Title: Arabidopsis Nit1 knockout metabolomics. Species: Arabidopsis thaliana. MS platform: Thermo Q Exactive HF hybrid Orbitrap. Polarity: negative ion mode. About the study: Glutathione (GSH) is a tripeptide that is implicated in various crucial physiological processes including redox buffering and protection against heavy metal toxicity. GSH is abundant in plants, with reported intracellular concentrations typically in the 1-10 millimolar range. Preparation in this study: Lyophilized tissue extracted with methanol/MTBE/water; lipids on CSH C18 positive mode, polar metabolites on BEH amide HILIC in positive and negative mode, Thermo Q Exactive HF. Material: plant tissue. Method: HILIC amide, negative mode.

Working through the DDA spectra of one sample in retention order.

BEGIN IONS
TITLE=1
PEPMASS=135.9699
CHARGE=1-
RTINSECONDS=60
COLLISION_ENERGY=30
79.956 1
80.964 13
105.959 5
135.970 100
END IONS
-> Likely formula C2H3NO4S ([M-H]-, ion C2H2NO4S-).
Chance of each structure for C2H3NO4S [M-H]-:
  isocyanatomethanesulfonic acid, O=C=NCS(=O)(=O)O 0.19
  O=C1COS(=O)(=O)N1 (in silico) 0.05
  something else 0.76
Assigned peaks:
  80.964 = HO3S- (loss of C2HNO)
  105.959 = CNO3S- (loss of CH2O)
  135.970 = C2H2NO4S- precursor

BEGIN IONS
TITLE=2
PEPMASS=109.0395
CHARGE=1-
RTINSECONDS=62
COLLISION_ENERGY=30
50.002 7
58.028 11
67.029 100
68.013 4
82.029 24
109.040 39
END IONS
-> Likely formula C5H6N2O ([M-H]-, ion C5H5N2O-).
Chance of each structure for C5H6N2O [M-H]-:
  N-[(Z)-2-cyanoethenyl]acetamide, CC(=O)NC=CC#N 0.31
  N-(1-cyanoethenyl)acetamide, C=C(C#N)NC(C)=O 0.12
  1-Acetylimidazole, CC(=O)n1ccnc1 0.04
  something else 0.53
Assigned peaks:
  50.002 = C3N- (loss of C2H5NO)
  67.029 = C3H3N2- (loss of C2H2O)
  68.013 = C3H2NO- (loss of C2H3N)
  82.029 = C4H4NO- (loss of HCN)
  109.040 = C5H5N2O- precursor

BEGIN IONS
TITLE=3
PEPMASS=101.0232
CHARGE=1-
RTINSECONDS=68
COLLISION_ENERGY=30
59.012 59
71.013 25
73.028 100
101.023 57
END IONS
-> Composition C4H5O3-; not identified further.
Assigned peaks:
  59.012 = C2H3O2- (loss of C2H2O)
  71.013 = C3H3O2- (loss of CH2O)
  73.028 = C3H5O2- (loss of CO)
  101.023 = C4H5O3- precursor

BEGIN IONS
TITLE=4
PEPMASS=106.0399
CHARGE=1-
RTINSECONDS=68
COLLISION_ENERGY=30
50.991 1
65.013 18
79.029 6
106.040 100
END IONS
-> Likely formula C5H5N3 ([M-H]-, ion C5H4N3-).
Assigned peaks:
  65.013 = C3HN2- (loss of C2H3N)
  79.029 = C4H3N2- (loss of HCN)
  106.040 = C5H4N3- precursor

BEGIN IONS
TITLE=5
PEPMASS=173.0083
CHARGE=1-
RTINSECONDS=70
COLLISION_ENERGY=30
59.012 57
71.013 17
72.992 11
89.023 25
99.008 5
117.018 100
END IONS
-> Ion formula probably C6H5O6-. Another ion of the same compound would help confirm this.
Assigned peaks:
  59.012 = C2H3O2- (loss of C4H2O4)
  71.013 = C3H3O2- (loss of C3H2O4)
  72.992 = C2HO3- (loss of C4H4O3)
  89.023 = C3H5O3- (loss of C3O3)
  99.008 = C4H3O3- (loss of C2H2O3)
  117.018 = C4H5O4- (loss of C2O2)

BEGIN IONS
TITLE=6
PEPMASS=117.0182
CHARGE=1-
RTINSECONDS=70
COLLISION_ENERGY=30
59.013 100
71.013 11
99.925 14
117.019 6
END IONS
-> Composition C4H5O4-; not identified further.
Assigned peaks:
  59.013 = C2H3O2- (loss of C2H2O2)
  71.013 = C3H3O2- (loss of CH2O2)
  117.019 = C4H5O4- precursor

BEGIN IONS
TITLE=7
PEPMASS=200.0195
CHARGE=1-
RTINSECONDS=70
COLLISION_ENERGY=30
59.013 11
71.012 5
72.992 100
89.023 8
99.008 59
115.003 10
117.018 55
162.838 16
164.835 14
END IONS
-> Formula only (level 4): C7H7NO6, [M-H]-.
Assigned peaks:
  59.013 = C2H3O2- (loss of C5H3NO4)
  71.012 = C3H3O2- (loss of C4H3NO4)
  72.992 = C2HO3- (loss of C5H5NO3)
  99.008 = C4H3O3- (loss of C3H3NO3)
  115.003 = C4H3O4- (loss of C3H3NO2)
  117.018 = C4H5O4- (loss of C3HNO2)

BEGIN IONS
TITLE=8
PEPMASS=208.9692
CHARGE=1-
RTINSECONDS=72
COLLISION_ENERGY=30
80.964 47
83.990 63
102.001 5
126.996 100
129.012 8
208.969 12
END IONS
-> Composition C4H5N2O4S2-; not identified further.
Assigned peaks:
  80.964 = HO3S- (loss of C4H4N2OS)
  83.990 = C3H2NS- (loss of CH3NO4S)
  102.001 = C3H4NOS- (loss of CHNO3S)
  126.996 = C4H3N2OS- (loss of H2O3S)
  129.012 = C4H5N2OS- (loss of SO3)
  208.969 = C4H5N2O4S2- precursor

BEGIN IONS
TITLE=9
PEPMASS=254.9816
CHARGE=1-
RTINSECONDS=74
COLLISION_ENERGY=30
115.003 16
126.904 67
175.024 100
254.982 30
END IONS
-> Likely formula C6H8O9S ([M-H]-, ion C6H7O9S-).
Chance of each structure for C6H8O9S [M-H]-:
  ascorbic acid 2-sulfate, O=C1OC(C(O)CO)C(O)=C1OS(=O)(=O)O 0.26
  Ascorbic acid 3-sulfate, O=C1OC(C(O)CO)C(OS(=O)(=O)O)=C1O 0.08
  something else 0.66
Assigned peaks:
  115.003 = C4H3O4- (loss of C2H4O5S)
  175.024 = C6H7O6- (loss of SO3)
  254.982 = C6H7O9S- precursor

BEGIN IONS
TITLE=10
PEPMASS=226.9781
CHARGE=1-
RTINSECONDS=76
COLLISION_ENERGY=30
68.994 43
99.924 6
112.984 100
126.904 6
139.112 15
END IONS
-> Composition C4HF6O4-; not identified further.
Assigned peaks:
  68.994 = CF3- (loss of C3HF3O4)
  112.984 = C2F3O2- (loss of C2HF3O2)

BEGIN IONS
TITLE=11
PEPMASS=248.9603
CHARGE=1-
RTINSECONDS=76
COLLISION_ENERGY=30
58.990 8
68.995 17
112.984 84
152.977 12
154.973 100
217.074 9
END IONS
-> Composition C4F6NaO4-; not identified further. Another ion of the same compound would help confirm this.
Assigned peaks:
  68.995 = CF3- (loss of C3F3NaO4)
  112.984 = C2F3O2- (loss of C2F3NaO2)
  154.973 = C2F4NaO2- (loss of C2F2O2)

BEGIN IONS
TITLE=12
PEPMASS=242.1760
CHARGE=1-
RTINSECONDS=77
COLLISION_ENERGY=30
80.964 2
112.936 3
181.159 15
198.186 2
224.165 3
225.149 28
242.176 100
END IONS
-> Likely formula C13H25NO3 ([M-H]-, ion C13H24NO3-). Class: Fatty Acyls.
Chance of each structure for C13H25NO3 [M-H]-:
  13-amino-13-oxotridecanoic acid, NC(=O)CCCCCCCCCCCC(=O)O (in silico) 0.17
  something else 0.83
Assigned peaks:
  181.159 = C12H21O- (loss of CH3NO2)
  198.186 = C12H24NO- (loss of CO2)
  224.165 = C13H22NO2- (loss of H2O)
  225.149 = C13H21O3- (loss of NH3)
  242.176 = C13H24NO3- precursor

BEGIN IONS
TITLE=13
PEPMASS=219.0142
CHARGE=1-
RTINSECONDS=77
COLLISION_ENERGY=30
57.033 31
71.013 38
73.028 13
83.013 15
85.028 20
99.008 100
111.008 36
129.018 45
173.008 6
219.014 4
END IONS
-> Composition C7H7O8-; not identified further.
Assigned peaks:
  57.033 = C3H5O- (loss of C4H2O7)
  71.013 = C3H3O2- (loss of C4H4O6)
  73.028 = C3H5O2- (loss of C4H2O6)
  83.013 = C4H3O2- (loss of C3H4O6)
  85.028 = C4H5O2- (loss of C3H2O6)
  99.008 = C4H3O3- (loss of C3H4O5)
  111.008 = C5H3O3- (loss of C2H4O5)
  129.018 = C5H5O4- (loss of C2H2O4)
  173.008 = C6H5O6- (loss of CH2O2)
  219.014 = C7H7O8- precursor

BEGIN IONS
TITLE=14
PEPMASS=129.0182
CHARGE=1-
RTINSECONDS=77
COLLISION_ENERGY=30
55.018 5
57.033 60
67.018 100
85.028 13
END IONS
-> Composition C5H5O4-; not identified further.
Assigned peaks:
  55.018 = C3H3O- (loss of C2H2O3)
  57.033 = C3H5O- (loss of C2O3)
  67.018 = C4H3O- (loss of CH2O3)
  85.028 = C4H5O2- (loss of CO2)

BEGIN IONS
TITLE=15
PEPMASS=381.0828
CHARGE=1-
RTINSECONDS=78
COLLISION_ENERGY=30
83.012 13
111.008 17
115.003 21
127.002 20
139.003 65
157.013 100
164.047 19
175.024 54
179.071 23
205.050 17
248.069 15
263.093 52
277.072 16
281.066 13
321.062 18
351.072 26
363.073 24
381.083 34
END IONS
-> Composition C17H17O10-; not identified further.
Assigned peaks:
  83.012 = C4H3O2-
  111.008 = C5H3O3-
  115.003 = C4H3O4-
  127.002 = C5H3O4-
  157.013 = C6H5O5-
  175.024 = C6H7O6-
  179.071 = C10H11O3-
  205.050 = C11H9O4- (loss of C6H8O6)
  281.066 = C13H13O7- (loss of C4H4O3)
  351.072 = C16H15O9- (loss of CH2O)
  381.083 = C17H17O10- precursor

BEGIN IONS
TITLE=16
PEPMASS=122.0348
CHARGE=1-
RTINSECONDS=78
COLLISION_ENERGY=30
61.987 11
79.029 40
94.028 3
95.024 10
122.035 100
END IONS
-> Composition C5H4N3O-; not identified further.
Assigned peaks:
  79.029 = C4H3N2- (loss of HNCO)
  95.024 = C4H3N2O- (loss of HCN)
  122.035 = C5H4N3O- precursor

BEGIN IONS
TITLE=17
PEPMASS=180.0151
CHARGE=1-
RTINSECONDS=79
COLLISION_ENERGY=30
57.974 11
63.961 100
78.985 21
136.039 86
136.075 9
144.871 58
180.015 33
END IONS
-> No annotation.

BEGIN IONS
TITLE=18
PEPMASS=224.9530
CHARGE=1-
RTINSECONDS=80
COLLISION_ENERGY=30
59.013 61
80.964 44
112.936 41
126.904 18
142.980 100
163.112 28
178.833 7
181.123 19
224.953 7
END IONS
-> Composition C5H5O6S2-; not identified further.
Assigned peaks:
  59.013 = C2H3O2- (loss of C3H2O4S2)
  80.964 = HO3S- (loss of C5H4O3S)
  112.936 = HO3S2- (loss of C5H4O3)
  142.980 = C5H3O3S- (loss of H2O3S)
  224.953 = C5H5O6S2- precursor

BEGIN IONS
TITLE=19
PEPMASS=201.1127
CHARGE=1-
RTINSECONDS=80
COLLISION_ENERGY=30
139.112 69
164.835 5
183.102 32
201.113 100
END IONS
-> Sebacic acid, C10H18O4, [M-H]-, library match (level 2). SMILES O=C(O)CCCCCCCCC(=O)O Lipid shorthand: FA 10:1;O2. Compound class: Lipids and lipid-like molecules > Fatty Acyls.
Assigned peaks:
  139.112 = C9H15O- (loss of CH2O3)
  183.102 = C10H15O3- (loss of H2O)
  201.113 = C10H17O4- precursor

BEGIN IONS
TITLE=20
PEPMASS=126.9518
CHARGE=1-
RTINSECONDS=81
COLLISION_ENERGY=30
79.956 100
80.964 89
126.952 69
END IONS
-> Likely formula CH4O3S2 ([M-H]-, ion CH3O3S2-).
Chance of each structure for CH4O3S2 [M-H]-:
  sulfanylmethanesulfonic acid, O=S(=O)(O)CS 0.38
  sulfosulfanylmethane, CSS(=O)(=O)O 0.37
  something else 0.25
Assigned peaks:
  80.964 = HO3S- (loss of CH2S)
  126.952 = CH3O3S2- precursor

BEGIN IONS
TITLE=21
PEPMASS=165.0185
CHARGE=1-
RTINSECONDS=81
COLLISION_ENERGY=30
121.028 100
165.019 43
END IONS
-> Likely formula C8H6O4 ([M-H]-, ion C8H5O4-).
Chance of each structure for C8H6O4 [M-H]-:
  Terephthalic acid, O=C(O)c1ccc(C(=O)O)cc1 0.10
  something else 0.90
Assigned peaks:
  121.028 = C7H5O2- (loss of CO2)
  165.019 = C8H5O4- precursor

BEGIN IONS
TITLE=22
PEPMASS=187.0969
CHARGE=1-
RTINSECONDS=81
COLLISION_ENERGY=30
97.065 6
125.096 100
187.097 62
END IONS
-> C9H16O4, seen as [M-H]-. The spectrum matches Azelaic acid, C(CCCCCC(=O)O)CC(=O)O (MSI level 2). Compound class: Lipids and lipid-like molecules > Fatty Acyls.
Assigned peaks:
  97.065 = C6H9O- (loss of C3H6O3)
  125.096 = C8H13O- (loss of CH2O3)
  187.097 = C9H15O4- precursor

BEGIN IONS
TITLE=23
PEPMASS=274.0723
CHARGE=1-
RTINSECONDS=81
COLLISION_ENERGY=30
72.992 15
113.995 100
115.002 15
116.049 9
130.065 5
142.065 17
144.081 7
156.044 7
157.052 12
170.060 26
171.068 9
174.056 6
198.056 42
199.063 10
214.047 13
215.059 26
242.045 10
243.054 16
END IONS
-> Composition C14H12NO5-; not identified further.
Assigned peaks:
  72.992 = C2HO3-
  115.002 = C4H3O4- (loss of C10H9NO)
  116.049 = C8H6N- (loss of C6H6O5)
  130.065 = C9H8N- (loss of C5H4O5)
  142.065 = C10H8N- (loss of C4H4O5)
  144.081 = C10H10N- (loss of C4H2O5)
  156.044 = C10H6NO- (loss of C4H6O4)
  170.060 = C11H8NO- (loss of C3H4O4)
  174.056 = C10H8NO2- (loss of C4H4O3)
  198.056 = C12H8NO2- (loss of C2H4O3)
  242.045 = C13H8NO4- (loss of CH4O)

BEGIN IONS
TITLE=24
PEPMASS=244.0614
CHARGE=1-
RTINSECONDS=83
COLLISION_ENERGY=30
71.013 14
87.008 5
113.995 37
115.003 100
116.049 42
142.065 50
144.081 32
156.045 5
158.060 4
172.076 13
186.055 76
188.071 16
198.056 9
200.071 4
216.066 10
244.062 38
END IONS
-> Composition C13H10NO4-; not identified further. Class: Indoles and derivatives.
Assigned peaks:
  71.013 = C3H3O2- (loss of C10H7NO2)
  87.008 = C3H3O3- (loss of C10H7NO)
  115.003 = C4H3O4- (loss of C9H7N)
  116.049 = C8H6N- (loss of C5H4O4)
  142.065 = C10H8N- (loss of C3H2O4)
  144.081 = C10H10N- (loss of C3O4)
  156.045 = C10H6NO- (loss of C3H4O3)
  158.060 = C10H8NO- (loss of C3H2O3)
  172.076 = C11H10NO- (loss of C2O3)
  186.055 = C11H8NO2- (loss of C2H2O2)
  188.071 = C11H10NO2- (loss of C2O2)
  200.071 = C12H10NO2- (loss of CO2)
  216.066 = C12H10NO3- (loss of CO)
  244.062 = C13H10NO4- precursor

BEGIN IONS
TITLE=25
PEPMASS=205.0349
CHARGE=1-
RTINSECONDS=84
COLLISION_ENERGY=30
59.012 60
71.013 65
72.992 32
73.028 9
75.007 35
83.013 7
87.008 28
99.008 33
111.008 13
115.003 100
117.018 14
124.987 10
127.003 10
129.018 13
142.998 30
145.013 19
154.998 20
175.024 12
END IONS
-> Composition C7H9O7-; not identified further.
Assigned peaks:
  59.012 = C2H3O2- (loss of C5H6O5)
  71.013 = C3H3O2- (loss of C4H6O5)
  72.992 = C2HO3- (loss of C5H8O4)
  73.028 = C3H5O2- (loss of C4H4O5)
  75.007 = C2H3O3- (loss of C5H6O4)
  83.013 = C4H3O2- (loss of C3H6O5)
  87.008 = C3H3O3- (loss of C4H6O4)
  99.008 = C4H3O3- (loss of C3H6O4)
  111.008 = C5H3O3- (loss of C2H6O4)
  115.003 = C4H3O4- (loss of C3H6O3)
  117.018 = C4H5O4- (loss of C3H4O3)
  127.003 = C5H3O4- (loss of C2H6O3)
  129.018 = C5H5O4- (loss of C2H4O3)
  142.998 = C5H3O5- (loss of C2H6O2)
  145.013 = C5H5O5- (loss of C2H4O2)
  175.024 = C6H7O6- (loss of CH2O)

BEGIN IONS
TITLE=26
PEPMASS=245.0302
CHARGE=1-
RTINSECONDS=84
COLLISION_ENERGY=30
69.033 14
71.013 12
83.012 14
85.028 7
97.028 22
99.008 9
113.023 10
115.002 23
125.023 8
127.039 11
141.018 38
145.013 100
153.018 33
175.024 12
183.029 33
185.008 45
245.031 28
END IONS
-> Composition C9H9O8-; not identified further.
Assigned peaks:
  69.033 = C4H5O- (loss of C5H4O7)
  71.013 = C3H3O2- (loss of C6H6O6)
  83.012 = C4H3O2- (loss of C5H6O6)
  85.028 = C4H5O2- (loss of C5H4O6)
  97.028 = C5H5O2- (loss of C4H4O6)
  99.008 = C4H3O3- (loss of C5H6O5)
  113.023 = C5H5O3- (loss of C4H4O5)
  115.002 = C4H3O4- (loss of C5H6O4)
  125.023 = C6H5O3- (loss of C3H4O5)
  127.039 = C6H7O3- (loss of C3H2O5)
  141.018 = C6H5O4- (loss of C3H4O4)
  145.013 = C5H5O5- (loss of C4H4O3)
  153.018 = C7H5O4- (loss of C2H4O4)
  175.024 = C6H7O6- (loss of C3H2O2)
  183.029 = C8H7O5- (loss of CH2O3)
  185.008 = C7H5O6- (loss of C2H4O2)
  245.031 = C9H9O8- precursor

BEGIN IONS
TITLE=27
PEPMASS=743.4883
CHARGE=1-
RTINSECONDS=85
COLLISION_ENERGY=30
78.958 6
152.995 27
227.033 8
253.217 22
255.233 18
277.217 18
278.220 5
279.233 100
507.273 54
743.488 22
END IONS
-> Level 3: PG 34:3 | C40H73O10P | [M-H]-.
Assigned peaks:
  78.958 = O3P-
  152.995 = C3H6O5P-
  253.217 = C16H29O2-
  507.273 = C24H44O9P-
  743.488 = C40H72O10P- precursor

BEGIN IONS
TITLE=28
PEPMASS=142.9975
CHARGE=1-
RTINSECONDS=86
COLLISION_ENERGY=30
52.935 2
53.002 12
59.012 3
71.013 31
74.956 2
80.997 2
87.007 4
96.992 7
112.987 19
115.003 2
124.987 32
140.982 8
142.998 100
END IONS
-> Composition C5H3O5-; not identified further. Co-elutes with 25, which gives this ion as a fragment: possibly formed in the source.
Assigned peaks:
  53.002 = C3HO- (loss of C2H2O4)
  59.012 = C2H3O2- (loss of C3O3)
  71.013 = C3H3O2- (loss of C2O3)
  80.997 = C4HO2- (loss of CH2O3)
  87.007 = C3H3O3- (loss of C2O2)
  96.992 = C4HO3- (loss of CH2O2)
  112.987 = C4HO4- (loss of CH2O)
  115.003 = C4H3O4- (loss of CO)
  142.998 = C5H3O5- precursor

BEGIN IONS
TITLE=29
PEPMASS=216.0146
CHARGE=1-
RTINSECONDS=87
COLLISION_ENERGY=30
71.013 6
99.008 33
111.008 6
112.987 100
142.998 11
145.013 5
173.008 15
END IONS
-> Composition C7H6NO7-; not identified further.
Assigned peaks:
  71.013 = C3H3O2- (loss of C4H3NO5)
  99.008 = C4H3O3- (loss of C3H3NO4)
  111.008 = C5H3O3- (loss of C2H3NO4)
  112.987 = C4HO4- (loss of C3H5NO3)
  142.998 = C5H3O5- (loss of C2H3NO2)
  145.013 = C5H5O5- (loss of C2HNO2)
  173.008 = C6H5O6- (loss of HNCO)
